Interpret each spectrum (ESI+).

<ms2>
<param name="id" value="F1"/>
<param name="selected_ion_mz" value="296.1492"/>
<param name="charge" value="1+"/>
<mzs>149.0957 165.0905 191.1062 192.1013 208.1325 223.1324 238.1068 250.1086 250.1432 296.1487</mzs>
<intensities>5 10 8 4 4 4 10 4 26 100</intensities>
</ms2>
C15H22NO5+; most likely C15H21NO5 as [M+H]+. No structure assigned. It comes off at 170 s.
Peak formulas, by exact mass: 296.1487: C15H22NO5+ (precursor); 250.1432: C14H20NO3+ (CH2O2 lost); 238.1068: C12H16NO4+ (C3H6O lost); 223.1324: C13H19O3+ (C2H3NO2 lost); 208.1325: C12H18NO2+ (C3H4O3 lost); 192.1013: C11H14NO2+ (C4H8O3 lost); 191.1062: C12H15O2+ (C3H7NO3 lost); 165.0905: C10H13O2+ (C5H9NO3 lost); 149.0957: C10H13O+ (C5H9NO4 lost)

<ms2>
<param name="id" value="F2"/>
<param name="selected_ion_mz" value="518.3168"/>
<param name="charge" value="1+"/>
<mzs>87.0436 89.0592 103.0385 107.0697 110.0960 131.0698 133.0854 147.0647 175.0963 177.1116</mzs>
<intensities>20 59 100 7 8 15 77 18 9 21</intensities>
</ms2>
C22H48NO12+; most likely C22H44O12 as [M+NH4]+. No structure assigned. Class: Carboxylic acids and derivatives. It comes off at 224 s.
Candidates for C22H44O12 [M+NH4]+, with the chance of each: CCOC(=O)COCCOCCOCCOCCOCCOCCOCCOCCOCCO (in silico) (20%); COC(=O)CCOCCOCCOCCOCCOCCOCCOCCOCCOCCO (3%); not listed (77%)
Peak formulas, by exact mass: 177.1116: C8H17O4+; 175.0963: C8H15O4+; 147.0647: C6H11O4+; 133.0854: C6H13O3+; 131.0698: C6H11O3+; 107.0697: C4H11O3+; 103.0385: C4H7O3+; 89.0592: C4H9O2+; 87.0436: C4H7O2+

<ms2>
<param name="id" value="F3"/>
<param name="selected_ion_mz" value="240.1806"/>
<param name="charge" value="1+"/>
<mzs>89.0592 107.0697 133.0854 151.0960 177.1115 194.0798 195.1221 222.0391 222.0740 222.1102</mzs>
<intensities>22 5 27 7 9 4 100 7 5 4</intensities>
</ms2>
C10H26NO5+; most likely C10H22O5 as [M+NH4]+. No structure assigned. Class: Organooxygen compounds. It comes off at 94 s.
Candidates for C10H22O5 [M+NH4]+, with the chance of each: 3,6,9,12-Tetraoxatetradecan-1-ol, CCOCCOCCOCCOCCO (43%); not listed (57%)
Peak formulas, by exact mass: 195.1221: C8H19O5+ (C2H7N lost); 177.1115: C8H17O4+ (C2H9NO lost); 151.0960: C6H15O4+ (C4H11NO lost); 107.0697: C4H11O3+ (C6H15NO2 lost); 89.0592: C4H9O2+ (C6H17NO3 lost)

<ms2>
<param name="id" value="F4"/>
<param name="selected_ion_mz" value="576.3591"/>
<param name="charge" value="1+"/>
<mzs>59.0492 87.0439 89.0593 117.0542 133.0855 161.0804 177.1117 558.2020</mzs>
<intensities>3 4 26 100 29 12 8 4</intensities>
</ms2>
C25H54NO13+; most likely C25H50O13 as [M+NH4]+. No structure assigned. Class: Carboxylic acids and derivatives. It comes off at 270 s.
Candidates for C25H50O13 [M+NH4]+, with the chance of each: CCOCCOCCOCCOCCOCCOCCOCCOCCOCCOCCOCC(=O)OC (29%); CCOC(=O)CCOCCOCCOCCOCCOCCOCCOCCOCCOCCOCCO (6%); not listed (65%)
Peak formulas, by exact mass: 177.1117: C8H17O4+; 161.0804: C7H13O4+; 133.0855: C6H13O3+; 117.0542: C5H9O3+; 89.0593: C4H9O2+; 87.0439: C4H7O2+

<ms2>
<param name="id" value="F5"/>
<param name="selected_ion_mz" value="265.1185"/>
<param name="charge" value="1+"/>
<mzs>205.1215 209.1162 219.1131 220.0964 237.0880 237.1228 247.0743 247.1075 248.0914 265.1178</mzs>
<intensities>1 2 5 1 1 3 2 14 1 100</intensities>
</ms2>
Ion formula C13H17N2O4+; adduct and structure open. It comes off at 76 s.
Candidates for C13H16N2O4 [M+H]+, with the chance of each: Sanguinolentaquinone, O=C1C=C(NCCCO)c2c(CCO)c[nH]c2C1=O (18%); not listed (82%)
Peak formulas, by exact mass: 265.1178: C13H17N2O4+ (precursor); 248.0914: C13H14NO4+ (NH3 lost); 247.1075: C13H15N2O3+ (H2O lost); 237.1228: C12H17N2O3+ (CO lost); 220.0964: C12H14NO3+ (CH3NO lost); 209.1162: C12H17O3+ (CN2O lost)

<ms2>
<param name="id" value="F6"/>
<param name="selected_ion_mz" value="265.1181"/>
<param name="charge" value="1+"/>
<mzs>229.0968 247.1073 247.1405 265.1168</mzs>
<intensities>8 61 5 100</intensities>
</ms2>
C13H17N2O4+; most likely C13H16N2O4 as [M+H]+. No structure assigned. It comes off at 139 s.
Peak formulas, by exact mass: 265.1168: C13H17N2O4+ (precursor); 247.1073: C13H15N2O3+ (H2O lost); 229.0968: C13H13N2O2+ (2 H2O lost)

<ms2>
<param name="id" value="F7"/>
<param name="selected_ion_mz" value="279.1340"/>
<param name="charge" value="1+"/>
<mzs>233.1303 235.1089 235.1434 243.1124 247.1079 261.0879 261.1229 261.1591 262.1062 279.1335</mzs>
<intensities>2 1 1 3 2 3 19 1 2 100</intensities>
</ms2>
Ion formula C14H19N2O4+; adduct and structure open. It comes off at 145 s.
Peak formulas, by exact mass: 279.1335: C14H19N2O4+ (precursor); 262.1062: C14H16NO4+ (NH3 lost); 261.1229: C14H17N2O3+ (H2O lost); 243.1124: C14H15N2O2+ (2 H2O lost); 235.1434: C13H19N2O2+ (CO2 lost)

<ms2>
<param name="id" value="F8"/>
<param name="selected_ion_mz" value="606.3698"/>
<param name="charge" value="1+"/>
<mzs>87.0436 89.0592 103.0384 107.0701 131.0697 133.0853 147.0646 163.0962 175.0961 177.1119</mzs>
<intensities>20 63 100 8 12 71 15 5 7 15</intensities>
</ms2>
C26H56NO14+; most likely C26H52O14 as [M+NH4]+. No structure assigned. It comes off at 245 s.
Candidates for C26H52O14 [M+NH4]+, with the chance of each: CCOC(=O)COCCOCCOCCOCCOCCOCCOCCOCCOCCOCCOCCO (in silico) (11%); COC(=O)CCOCCOCCOCCOCCOCCOCCOCCOCCOCCOCCOCCO (6%); not listed (83%)
Peak formulas, by exact mass: 177.1119: C8H17O4+; 175.0961: C8H15O4+; 163.0962: C7H15O4+; 147.0646: C6H11O4+; 133.0853: C6H13O3+; 131.0697: C6H11O3+; 107.0701: C4H11O3+; 103.0384: C4H7O3+; 89.0592: C4H9O2+; 87.0436: C4H7O2+

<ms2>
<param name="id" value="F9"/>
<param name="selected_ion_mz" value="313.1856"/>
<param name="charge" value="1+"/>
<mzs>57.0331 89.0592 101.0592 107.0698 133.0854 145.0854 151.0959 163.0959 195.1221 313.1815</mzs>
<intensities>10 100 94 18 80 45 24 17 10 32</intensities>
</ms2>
C13H29O8+; most likely C13H28O8 as [M+H]+. No structure assigned. Class: Glycerolipids. It comes off at 140 s.
Candidates for C13H28O8 [M+H]+, with the chance of each: OCCOCCOCCOCC(O)COCCOCCO (in silico) (13%); OCCOCCOCCOCC(CO)OCCOCCO (8%); OCCOCCOCC(COCCO)OCCOCCO (4%); pentaerythritol ethoxylate (3/4 EO/OH), OCCOCC(COCCO)(COCCO)COCCO (3%); not listed (72%)
Peak formulas, by exact mass: 313.1815: C13H29O8+ (precursor); 195.1221: C8H19O5+ (C5H10O3 lost); 163.0959: C7H15O4+ (C6H14O4 lost); 151.0959: C6H15O4+ (C7H14O4 lost); 145.0854: C7H13O3+ (C6H16O5 lost); 133.0854: C6H13O3+ (C7H16O5 lost); 107.0698: C4H11O3+; 101.0592: C5H9O2+; 89.0592: C4H9O2+; 57.0331: C3H5O+

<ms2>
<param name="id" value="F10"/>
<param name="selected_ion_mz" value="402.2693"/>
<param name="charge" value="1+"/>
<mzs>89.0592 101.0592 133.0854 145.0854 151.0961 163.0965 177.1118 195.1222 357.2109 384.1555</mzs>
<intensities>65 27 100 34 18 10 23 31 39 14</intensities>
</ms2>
C17H40NO9+; most likely C17H36O9 as [M+NH4]+. No structure assigned. It comes off at 164 s.
Peak formulas, by exact mass: 357.2109: C15H33O9+ (C2H7N lost); 195.1222: C8H19O5+; 177.1118: C8H17O4+; 163.0965: C7H15O4+; 151.0961: C6H15O4+; 145.0854: C7H13O3+; 133.0854: C6H13O3+; 101.0592: C5H9O2+; 89.0592: C4H9O2+

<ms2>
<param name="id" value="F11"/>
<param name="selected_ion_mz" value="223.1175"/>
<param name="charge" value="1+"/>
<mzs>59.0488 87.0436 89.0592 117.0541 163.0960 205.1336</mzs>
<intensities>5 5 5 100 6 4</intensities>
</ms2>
Ion formula C9H19O6+; adduct and structure open. Class: Carboxylic acids and derivatives. It comes off at 153 s.
Peak formulas, by exact mass: 163.0960: C7H15O4+ (C2H4O2 lost); 117.0541: C5H9O3+ (C4H10O3 lost); 89.0592: C4H9O2+ (C5H10O4 lost); 87.0436: C4H7O2+ (C5H12O4 lost); 59.0488: C3H7O+ (C6H12O5 lost)

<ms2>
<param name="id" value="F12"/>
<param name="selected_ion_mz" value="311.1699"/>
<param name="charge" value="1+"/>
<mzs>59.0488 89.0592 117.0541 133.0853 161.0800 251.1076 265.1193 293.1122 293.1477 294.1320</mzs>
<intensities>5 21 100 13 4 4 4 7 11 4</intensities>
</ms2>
C13H27O8+; most likely C13H26O8 as [M+H]+. No structure assigned. It comes off at 204 s.
Candidates for C13H26O8 [M+H]+, with the chance of each: COC(=O)COCCOCCOCCOCCOCCO (38%); not listed (62%)
Peak formulas, by exact mass: 161.0800: C7H13O4+ (C6H14O4 lost); 133.0853: C6H13O3+ (C7H14O5 lost); 117.0541: C5H9O3+ (C8H18O5 lost); 89.0592: C4H9O2+; 59.0488: C3H7O+

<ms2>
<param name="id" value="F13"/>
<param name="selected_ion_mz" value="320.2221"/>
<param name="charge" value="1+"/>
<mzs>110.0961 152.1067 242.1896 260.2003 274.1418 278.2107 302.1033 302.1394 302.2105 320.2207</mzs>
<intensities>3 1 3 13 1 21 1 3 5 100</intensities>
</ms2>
Ion formula C19H30NO3+; adduct and structure open. It comes off at 234 s.
Peak formulas, by exact mass: 320.2207: C19H30NO3+ (precursor); 302.2105: C19H28NO2+ (H2O lost); 278.2107: C17H28NO2+ (C2H2O lost); 260.2003: C17H26NO+ (C2H4O2 lost); 242.1896: C17H24N+ (C2H6O3 lost); 152.1067: C9H14NO+ (C10H16O2 lost); 110.0961: C7H12N+

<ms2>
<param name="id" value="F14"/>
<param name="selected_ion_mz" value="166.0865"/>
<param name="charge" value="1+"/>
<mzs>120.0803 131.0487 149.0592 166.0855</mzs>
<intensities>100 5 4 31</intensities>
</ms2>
[M+H]+ of C9H11NO2: Phenylalanine, NC(Cc1ccccc1)C(=O)O. Class: Carboxylic acids and derivatives. It comes off at 77 s.
Candidates for C9H11NO2 [M+H]+, with the chance of each: Phenylalanine, NC(Cc1ccccc1)C(=O)O (93%); not listed (7%)
Peak formulas, by exact mass: 166.0855: C9H12NO2+ (precursor); 131.0487: C9H7O+ (H2O + NH3 lost); 120.0803: C8H10N+ phenylalanine immonium

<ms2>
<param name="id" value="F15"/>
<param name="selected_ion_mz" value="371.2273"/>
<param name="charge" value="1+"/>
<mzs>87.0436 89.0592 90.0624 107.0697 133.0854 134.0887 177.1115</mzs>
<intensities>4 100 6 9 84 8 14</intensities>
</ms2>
Ion formula C16H35O9+; adduct and structure open. Class: Organooxygen compounds. It comes off at 193 s.
Peak formulas, by exact mass: 177.1115: C8H17O4+ (C8H18O5 lost); 133.0854: C6H13O3+; 107.0697: C4H11O3+; 89.0592: C4H9O2+

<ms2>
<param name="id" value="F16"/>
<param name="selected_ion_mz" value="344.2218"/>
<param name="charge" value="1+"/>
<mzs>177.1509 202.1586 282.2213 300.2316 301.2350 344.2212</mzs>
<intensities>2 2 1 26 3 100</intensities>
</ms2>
C21H30NO3+; most likely C21H29NO3 as [M+H]+. No structure assigned. Class: Pyridines and derivatives. It comes off at 267 s.
Candidates for C21H29NO3 [M+H]+, with the chance of each: CCc1cc(CCC2(C3CCCC3)CC(=O)CC(=O)O2)cc(CC)n1 (30%); not listed (70%)
Peak formulas, by exact mass: 344.2212: C21H30NO3+ (precursor); 300.2316: C20H30NO+ (CO2 lost); 202.1586: C14H20N+ (C7H10O3 lost)

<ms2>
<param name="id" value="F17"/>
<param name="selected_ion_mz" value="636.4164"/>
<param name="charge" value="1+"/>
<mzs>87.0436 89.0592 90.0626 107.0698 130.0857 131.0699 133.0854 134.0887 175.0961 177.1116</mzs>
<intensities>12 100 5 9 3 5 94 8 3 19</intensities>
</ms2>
C28H62NO14+; most likely C28H58O14 as [M+NH4]+. No structure assigned. Class: Organooxygen compounds. It comes off at 250 s.
Candidates for C28H58O14 [M+NH4]+, with the chance of each: CCOCCOCCOCCOCCOCCOCCOCCOCCOCCOCCOCCOCCOCCO (19%); OCCOCCOCCOCCOCCOCCOCCCCOCCOCCOCCOCCOCCOCCO (in silico) (13%); not listed (68%)
Peak formulas, by exact mass: 177.1116: C8H17O4+; 133.0854: C6H13O3+; 131.0699: C6H11O3+; 107.0698: C4H11O3+; 89.0592: C4H9O2+; 87.0436: C4H7O2+

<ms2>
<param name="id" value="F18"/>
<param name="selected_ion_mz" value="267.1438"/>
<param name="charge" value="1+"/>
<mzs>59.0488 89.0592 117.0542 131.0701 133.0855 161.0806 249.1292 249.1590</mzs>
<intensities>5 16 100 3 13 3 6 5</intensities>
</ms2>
Ion formula C11H23O7+; adduct and structure open. Class: Carboxylic acids and derivatives. It comes off at 182 s.
Peak formulas, by exact mass: 133.0855: C6H13O3+ (C5H10O4 lost); 117.0542: C5H9O3+ (C6H14O4 lost); 89.0592: C4H9O2+ (C7H14O5 lost); 59.0488: C3H7O+

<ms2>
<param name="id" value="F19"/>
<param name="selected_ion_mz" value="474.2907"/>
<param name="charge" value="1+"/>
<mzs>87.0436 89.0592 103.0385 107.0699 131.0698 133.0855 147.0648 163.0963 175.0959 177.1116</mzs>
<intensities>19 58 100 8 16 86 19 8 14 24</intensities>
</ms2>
C20H44NO11+; most likely C20H40O11 as [M+NH4]+. No structure assigned. It comes off at 211 s.
Candidates for C20H40O11 [M+NH4]+, with the chance of each: CCOC(=O)COCCOCCOCCOCCOCCOCCOCCOCCO (in silico) (19%); not listed (81%)
Peak formulas, by exact mass: 177.1116: C8H17O4+; 175.0959: C8H15O4+; 163.0963: C7H15O4+; 147.0648: C6H11O4+; 133.0855: C6H13O3+; 131.0698: C6H11O3+; 107.0699: C4H11O3+; 103.0385: C4H7O3+; 89.0592: C4H9O2+; 87.0436: C4H7O2+

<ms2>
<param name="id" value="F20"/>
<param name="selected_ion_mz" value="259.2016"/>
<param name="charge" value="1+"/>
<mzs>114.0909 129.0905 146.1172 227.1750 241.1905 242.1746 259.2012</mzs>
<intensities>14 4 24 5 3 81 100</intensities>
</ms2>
C13H27N2O3+; most likely C13H26N2O3 as [M+H]+. No structure assigned. Class: Fatty Acyls. It comes off at 179 s.
Candidates for C13H26N2O3 [M+H]+, with the chance of each: methyl 6-(6-aminohexanoylamino)hexanoate, COC(=O)CCCCCNC(=O)CCCCCN (in silico) (21%); not listed (79%)
Peak formulas, by exact mass: 259.2012: C13H27N2O3+ (precursor); 242.1746: C13H24NO3+ (NH3 lost); 227.1750: C12H23N2O2+ (CH4O lost); 146.1172: C7H16NO2+ (C6H11NO lost); 129.0905: C7H13O2+ (C6H14N2O lost); 114.0909: C6H12NO+ (C7H15NO2 lost)

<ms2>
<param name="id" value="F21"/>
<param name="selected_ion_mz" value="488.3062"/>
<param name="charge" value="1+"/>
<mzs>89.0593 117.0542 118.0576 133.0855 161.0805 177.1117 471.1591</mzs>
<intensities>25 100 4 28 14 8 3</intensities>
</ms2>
C21H46NO11+; most likely C21H42O11 as [M+NH4]+. No structure assigned. Class: Carboxylic acids and derivatives. It comes off at 248 s.
Candidates for C21H42O11 [M+NH4]+, with the chance of each: CCOCCOCCOCCOCCOCCOCCOCCOCCOCC(=O)OC (40%); CCOC(=O)CCOCCOCCOCCOCCOCCOCCOCCOCCO (25%); not listed (35%)
Peak formulas, by exact mass: 177.1117: C8H17O4+; 161.0805: C7H13O4+; 133.0855: C6H13O3+; 117.0542: C5H9O3+; 89.0593: C4H9O2+

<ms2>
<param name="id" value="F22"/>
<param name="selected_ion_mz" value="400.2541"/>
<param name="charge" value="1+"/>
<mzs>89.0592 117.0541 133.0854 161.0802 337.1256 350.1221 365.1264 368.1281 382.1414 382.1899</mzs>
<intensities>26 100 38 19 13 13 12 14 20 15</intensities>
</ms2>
C17H38NO9+; most likely C17H34O9 as [M+NH4]+. No structure assigned. It comes off at 222 s.
Candidates for C17H34O9 [M+NH4]+, with the chance of each: CCOCCOCCOCCOCCOCCOCCOCC(=O)OC (23%); CCOC(=O)CCOCCOCCOCCOCCOCCOCCO (17%); not listed (60%)
Peak formulas, by exact mass: 161.0802: C7H13O4+; 133.0854: C6H13O3+; 117.0541: C5H9O3+; 89.0592: C4H9O2+

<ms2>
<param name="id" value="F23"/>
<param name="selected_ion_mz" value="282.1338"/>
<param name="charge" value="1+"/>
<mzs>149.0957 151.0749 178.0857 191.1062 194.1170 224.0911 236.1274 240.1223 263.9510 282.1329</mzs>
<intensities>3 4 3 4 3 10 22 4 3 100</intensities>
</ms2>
C14H20NO5+; most likely C14H19NO5 as [M+H]+. No structure assigned. Class: Carboxylic acids and derivatives. It comes off at 100 s.
Peak formulas, by exact mass: 282.1329: C14H20NO5+ (precursor); 240.1223: C12H18NO4+ (C2H2O lost); 236.1274: C13H18NO3+ (CH2O2 lost); 224.0911: C11H14NO4+ (C3H6O lost); 194.1170: C11H16NO2+ (C3H4O3 lost); 191.1062: C12H15O2+ (C2H5NO3 lost); 178.0857: C10H12NO2+ (C4H8O3 lost); 151.0749: C9H11O2+ (C5H9NO3 lost); 149.0957: C10H13O+ (C4H7NO4 lost)

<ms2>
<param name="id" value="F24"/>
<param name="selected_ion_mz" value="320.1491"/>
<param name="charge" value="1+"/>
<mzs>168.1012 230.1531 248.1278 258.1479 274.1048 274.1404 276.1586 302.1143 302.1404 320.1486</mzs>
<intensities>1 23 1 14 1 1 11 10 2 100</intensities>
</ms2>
Ion formula C17H22NO5+; adduct and structure open. It comes off at 149 s.
Peak formulas, by exact mass: 320.1486: C17H22NO5+ (precursor); 302.1143: C17H18O5+•; 276.1586: C16H22NO3+ (CO2 lost); 258.1479: C16H20NO2+ (CH2O3 lost); 248.1278: C14H18NO3+ (C3H4O2 lost); 230.1531: C15H20NO+ (C2H2O4 lost); 168.1012: C9H14NO2+ (C8H8O3 lost)

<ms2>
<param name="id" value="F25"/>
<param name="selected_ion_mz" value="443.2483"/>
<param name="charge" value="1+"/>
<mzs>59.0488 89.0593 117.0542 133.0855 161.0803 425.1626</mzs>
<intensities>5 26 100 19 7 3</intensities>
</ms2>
C19H39O11+; most likely C19H38O11 as [M+H]+. No structure assigned. Class: Carboxylic acids and derivatives. It comes off at 249 s.
Candidates for C19H38O11 [M+H]+, with the chance of each: COC(=O)COCCOCCOCCOCCOCCOCCOCCOCCO (43%); O=C(O)CCOCCOCCOCCOCCOCCOCCOCCOCCO (10%); not listed (47%)
Peak formulas, by exact mass: 161.0803: C7H13O4+; 133.0855: C6H13O3+; 117.0542: C5H9O3+; 89.0593: C4H9O2+; 59.0488: C3H7O+

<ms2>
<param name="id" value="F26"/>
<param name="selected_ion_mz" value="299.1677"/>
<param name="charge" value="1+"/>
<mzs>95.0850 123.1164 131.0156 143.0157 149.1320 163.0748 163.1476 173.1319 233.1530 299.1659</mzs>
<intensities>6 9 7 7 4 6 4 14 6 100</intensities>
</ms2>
Ion formula probably C16H27O3S+. It comes off at 230 s.
Peak formulas, by exact mass: 299.1659: C16H27O3S+ (precursor); 233.1530: C15H21O2+ (CH6OS lost); 173.1319: C13H17+ (C3H10O3S lost); 163.1476: C12H19+ (C4H8O3S lost); 163.0748: C10H11O2+ (C6H16OS lost); 149.1320: C11H17+ (C5H10O3S lost); 143.0157: C6H7O2S+ (C10H20O lost); 131.0156: C5H7O2S+ (C11H20O lost); 123.1164: C9H15+ (C7H12O3S lost); 95.0850: C7H11+

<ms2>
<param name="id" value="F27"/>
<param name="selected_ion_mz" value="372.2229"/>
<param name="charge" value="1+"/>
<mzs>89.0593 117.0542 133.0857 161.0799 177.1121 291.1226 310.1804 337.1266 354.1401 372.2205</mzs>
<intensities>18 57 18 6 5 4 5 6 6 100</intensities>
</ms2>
C15H34NO9+; most likely C15H30O9 as [M+NH4]+. No structure assigned. Class: Carboxylic acids and derivatives. It comes off at 222 s.
Candidates for C15H30O9 [M+NH4]+, with the chance of each: COC(=O)COCCOCCOCCOCCOCCOCCO (23%); O=C(O)CCOCCOCCOCCOCCOCCOCCO (16%); not listed (61%)
Peak formulas, by exact mass: 372.2205: C15H34NO9+ (precursor); 177.1121: C8H17O4+ (C7H17NO5 lost); 161.0799: C7H13O4+; 133.0857: C6H13O3+; 117.0542: C5H9O3+; 89.0593: C4H9O2+

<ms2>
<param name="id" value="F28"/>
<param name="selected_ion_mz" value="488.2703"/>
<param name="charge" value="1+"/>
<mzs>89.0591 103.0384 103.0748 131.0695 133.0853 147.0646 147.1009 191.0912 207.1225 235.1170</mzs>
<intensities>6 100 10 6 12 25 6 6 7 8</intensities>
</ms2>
C20H42NO12+; most likely C20H38O12 as [M+NH4]+. No structure assigned. Class: Carboxylic acids and derivatives. It comes off at 214 s.
Candidates for C20H38O12 [M+NH4]+, with the chance of each: CCOC(=O)COCCOCCOCCOCCOCCOCCOCCOCC(=O)O (in silico) (15%); COC(=O)CCOCCOCCOCCOCCOCCOCCOCCOCC(=O)O (13%); COC(=O)COCCOCCOCCOCCOCCOCCOCCOCC(=O)OC (4%); CC(=O)OCCOCCOCCOCCOCCOCCOCCOCCOCC(=O)O (3%); not listed (65%)
Peak formulas, by exact mass: 235.1170: C10H19O6+; 207.1225: C9H19O5+; 191.0912: C8H15O5+; 147.1009: C7H15O3+; 147.0646: C6H11O4+; 133.0853: C6H13O3+; 131.0695: C6H11O3+; 103.0748: C5H11O2+; 103.0384: C4H7O3+; 89.0591: C4H9O2+

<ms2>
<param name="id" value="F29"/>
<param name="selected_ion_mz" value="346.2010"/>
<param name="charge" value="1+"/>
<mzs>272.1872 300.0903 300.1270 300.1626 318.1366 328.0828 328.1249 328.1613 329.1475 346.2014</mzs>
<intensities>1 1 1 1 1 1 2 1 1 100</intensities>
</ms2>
No annotation. It comes off at 188 s.

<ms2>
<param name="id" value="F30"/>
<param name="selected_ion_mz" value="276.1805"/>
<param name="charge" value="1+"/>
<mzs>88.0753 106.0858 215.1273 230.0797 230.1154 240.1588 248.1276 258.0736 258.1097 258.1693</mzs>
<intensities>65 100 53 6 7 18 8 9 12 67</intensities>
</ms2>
C13H26NO5+; most likely C13H25NO5 as [M+H]+. No structure assigned. It comes off at 218 s.
Candidates for C13H25NO5 [M+H]+, with the chance of each: O=C(O)CCCCCCCC(=O)OCCNCCO (in silico) (19%); O=C(O)CCCCCCCC(=O)N(CCO)CCO (in silico) (5%); not listed (76%)
Peak formulas, by exact mass: 258.1693: C13H24NO4+ (H2O lost); 240.1588: C13H22NO3+ (2 H2O lost); 215.1273: C11H19O4+ (C2H7NO lost); 106.0858: C4H12NO2+ (C9H14O3 lost); 88.0753: C4H10NO+ (C9H16O4 lost)

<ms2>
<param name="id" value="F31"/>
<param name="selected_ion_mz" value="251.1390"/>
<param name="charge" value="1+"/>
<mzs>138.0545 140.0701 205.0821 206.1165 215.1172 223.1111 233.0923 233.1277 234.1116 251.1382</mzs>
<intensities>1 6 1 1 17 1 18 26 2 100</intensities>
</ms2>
Ion formula C13H19N2O3+; adduct and structure open. It comes off at 146 s.
Peak formulas, by exact mass: 251.1382: C13H19N2O3+ (precursor); 234.1116: C13H16NO3+ (NH3 lost); 233.1277: C13H17N2O2+ (H2O lost); 215.1172: C13H15N2O+ (2 H2O lost); 206.1165: C12H16NO2+ (CH3NO lost); 140.0701: C7H10NO2+ (C6H9NO lost); 138.0545: C7H8NO2+ (C6H11NO lost)

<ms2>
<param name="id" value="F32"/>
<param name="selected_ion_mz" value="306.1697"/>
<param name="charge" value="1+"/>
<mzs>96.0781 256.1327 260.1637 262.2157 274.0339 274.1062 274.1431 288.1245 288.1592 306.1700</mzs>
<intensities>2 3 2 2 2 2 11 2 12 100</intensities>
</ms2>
C17H24NO4+; most likely C17H23NO4 as [M+H]+. No structure assigned. It comes off at 189 s.
Candidates for C17H23NO4 [M+H]+, with the chance of each: COC1CC=C2CCN3CCCC4(O)COC(=O)C=C4C23C1 (21%); COC1CC=C2CCN3CCCC4(CO)OC(=O)C=C4C23C1 (6%); CCC1=CC2CC3(OC(=O)C=C13)C1CCC(C(OC)OC)N21 (4%); COC(=O)CCC1CC2=CC(=O)OC23CC1N1CCCCC13 (in silico) (3%); not listed (66%)
Peak formulas, by exact mass: 306.1700: C17H24NO4+ (precursor); 288.1592: C17H22NO3+ (H2O lost); 274.1431: C16H20NO3+ (CH4O lost); 260.1637: C16H22NO2+ (CH2O2 lost); 256.1327: C16H18NO2+ (CH6O2 lost)

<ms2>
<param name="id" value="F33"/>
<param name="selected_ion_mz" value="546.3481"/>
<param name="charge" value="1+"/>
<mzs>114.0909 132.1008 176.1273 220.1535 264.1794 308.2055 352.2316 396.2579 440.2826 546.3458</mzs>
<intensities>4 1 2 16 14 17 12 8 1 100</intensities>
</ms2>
Ion formula probably C24H52NO12+. It comes off at 189 s.
Peak formulas, by exact mass: 546.3458: C24H52NO12+ (precursor); 440.2826: C20H42NO9+ (C4H10O3 lost); 396.2579: C18H38NO8+ (C6H14O4 lost); 352.2316: C16H34NO7+ (C8H18O5 lost); 308.2055: C14H30NO6+; 264.1794: C12H26NO5+; 220.1535: C10H22NO4+; 176.1273: C8H18NO3+; 132.1008: C6H14NO2+; 114.0909: C6H12NO+

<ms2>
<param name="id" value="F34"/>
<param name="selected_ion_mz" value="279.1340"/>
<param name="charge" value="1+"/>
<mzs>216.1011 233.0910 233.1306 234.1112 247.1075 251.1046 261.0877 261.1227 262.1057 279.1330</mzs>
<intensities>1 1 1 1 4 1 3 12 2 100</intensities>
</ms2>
Ion formula C14H19N2O4+; adduct and structure open. It comes off at 121 s.
Peak formulas, by exact mass: 279.1330: C14H19N2O4+ (precursor); 262.1057: C14H16NO4+ (NH3 lost); 261.1227: C14H17N2O3+ (H2O lost); 247.1075: C13H15N2O3+ (CH4O lost); 234.1112: C13H16NO3+ (CH3NO lost); 233.0910: C12H13N2O3+ (C2H6O lost); 216.1011: C13H14NO2+ (CH5NO2 lost)

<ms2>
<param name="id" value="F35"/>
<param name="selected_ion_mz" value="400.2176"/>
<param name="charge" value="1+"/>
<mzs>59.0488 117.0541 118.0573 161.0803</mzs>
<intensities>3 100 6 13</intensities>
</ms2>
C16H34NO10+; most likely C16H30O10 as [M+NH4]+. No structure assigned. Class: Carboxylic acids and derivatives. It comes off at 271 s.
Candidates for C16H30O10 [M+NH4]+, with the chance of each: COC(=O)COCCOCCOCCOCCOCCOCC(=O)OC (47%); O=C(O)CCOCCOCCOCCOCCOCCOCCC(=O)O (4%); not listed (49%)
Peak formulas, by exact mass: 161.0803: C7H13O4+; 117.0541: C5H9O3+

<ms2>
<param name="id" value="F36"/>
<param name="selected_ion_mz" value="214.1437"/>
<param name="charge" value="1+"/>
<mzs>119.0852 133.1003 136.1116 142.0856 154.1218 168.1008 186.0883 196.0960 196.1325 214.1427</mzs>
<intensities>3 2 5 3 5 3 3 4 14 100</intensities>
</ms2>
C11H20NO3+; most likely C11H19NO3 as [M+H]+. No structure assigned. It comes off at 120 s.
Peak formulas, by exact mass: 214.1427: C11H20NO3+ (precursor); 196.1325: C11H18NO2+ (H2O lost); 168.1008: C9H14NO2+ (C2H6O lost); 154.1218: C9H16NO+ (C2H4O2 lost); 142.0856: C7H12NO2+ (C4H8O lost); 136.1116: C9H14N+ (C2H6O3 lost); 133.1003: C10H13+ (CH7NO3 lost); 119.0852: C9H11+ (C2H9NO3 lost)

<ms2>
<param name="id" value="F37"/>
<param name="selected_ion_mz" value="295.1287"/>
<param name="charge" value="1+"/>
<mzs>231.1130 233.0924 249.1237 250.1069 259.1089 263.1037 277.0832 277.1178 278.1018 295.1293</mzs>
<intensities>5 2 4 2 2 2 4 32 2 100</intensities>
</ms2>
Ion formula C14H19N2O5+; adduct and structure open. It comes off at 125 s.
Peak formulas, by exact mass: 295.1293: C14H19N2O5+ (precursor); 278.1018: C14H16NO5+ (NH3 lost); 277.1178: C14H17N2O4+ (H2O lost); 250.1069: C13H16NO4+ (CH3NO lost)

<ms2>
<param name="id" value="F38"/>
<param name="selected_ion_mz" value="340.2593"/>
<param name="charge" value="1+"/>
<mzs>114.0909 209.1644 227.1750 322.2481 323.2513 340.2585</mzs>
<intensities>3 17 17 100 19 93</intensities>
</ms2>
Ion formula C18H34N3O3+; adduct and structure open. Class: Lactams. It comes off at 200 s.
Peak formulas, by exact mass: 340.2585: C18H34N3O3+ (precursor); 322.2481: C18H32N3O2+ (H2O lost); 227.1750: C12H23N2O2+ (C6H11NO lost); 209.1644: C12H21N2O+ (C6H13NO2 lost)

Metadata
Source given for the study: environmental samples
Acquired on: LTQ Orbitrap Elite
Sample: latitude and longitude as deposited: 32.87 N, 117.26 W; extract: PPL solid-phase extraction; material: seawater or river water; method: LC-MS/MS positive mode, LTQ Orbitrap Elite; setting: pier ocean water
Title: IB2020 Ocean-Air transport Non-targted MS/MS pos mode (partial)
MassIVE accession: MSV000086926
